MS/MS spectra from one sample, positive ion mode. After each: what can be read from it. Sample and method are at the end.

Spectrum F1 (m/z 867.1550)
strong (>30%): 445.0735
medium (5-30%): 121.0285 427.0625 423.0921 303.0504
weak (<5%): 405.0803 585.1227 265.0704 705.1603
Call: Unassigned. RT 220 s.

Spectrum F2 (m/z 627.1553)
strong (>30%): 465.1021 [C21H21O12+] 303.0495 [C15H11O7+] 285.0388 [C15H9O6+] 327.0493 [C17H11O7+] 447.0917 [C21H19O11+] 369.0597 [C19H13O8+]
medium (5-30%): 429.0812 [C21H17O10+] 627.1544 [precursor] 351.0493 273.0388 [C14H9O6+] 387.0703 [C19H15O9+] 103.0392 [C4H7O3+]
weak (<5%): 85.0288 [C4H5O2+] 609.1454 [C27H29O16+] 405.0815 489.0997
Call: Likely formula C27H30O17 ([M+H]+, ion C27H31O17+). Class: Benzopyrans. Estimated probability 0.95. RT 220 s.

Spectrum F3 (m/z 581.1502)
strong (>30%): 329.0652 [C17H13O7+] 353.0648 [C19H13O7+] 299.0544 [C16H11O6+] 431.0967 [C21H19O10+] 383.0753 [C20H15O8+] 395.0753 449.1075 [C21H21O11+] 413.0864 [C21H17O9+] 425.0866 443.0957 [C22H19O10+]
medium (5-30%): 409.0912 365.0645 367.0797 [C20H15O7+] 407.0772 527.1190 [C26H23O12+] 341.0654 [C18H13O7+] 377.0662 497.1073 [C25H21O11+]
Call: Ion formula C26H29O15+; adduct and structure open. Class: Flavonoids. Estimated probability 1.00. RT 221 s.

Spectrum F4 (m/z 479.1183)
strong (>30%): 329.0650 [C17H13O7+] 383.0756 [C20H15O8+] 359.0756 [C18H15O8+] 443.0966 [C22H19O10+]
medium (5-30%): 425.0860 [C22H17O9+] 413.0862 [C21H17O9+] 407.0754 [C22H15O8+] 369.0966 [C20H17O7+] 461.1071 [C22H21O11+] 395.0755 [C21H15O8+] 397.0910 [C21H17O8+] 355.0812 [C19H15O7+]
Call: Ion formula C22H23O12+; adduct and structure open. Class: Flavonoids. Estimated probability 1.00. RT 221 s.

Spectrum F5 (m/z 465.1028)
strong (>30%): 315.0494 [C16H11O7+] 345.0598 [C17H13O8+] 369.0599 [C19H13O8+] 303.0493 [C15H11O7+] 429.0817 [C21H17O10+] 399.0702 [C20H15O9+] 411.0703 [C21H15O9+]
medium (5-30%): 447.0925 [C21H19O11+] 465.1055 [precursor] 285.0378 327.0496 [C17H11O7+] 355.0820 [C19H15O7+] 381.0608 [C20H13O8+] 393.0591 [C21H13O8+] 299.1975 273.0385 [C14H9O6+] 303.1347
weak (<5%): 147.0441 [C9H7O2+]
Call: Ion formula C21H21O12+; adduct and structure open. May be an in-source fragment. Estimated probability 1.00. RT 220 s.

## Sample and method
Organism or sample type: Iris germanica
Instrument: Orbitrap Fusion
Setting: botanical garden, adult live plants
Material: leaf
Study: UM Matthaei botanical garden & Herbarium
Tags: Plant peptides
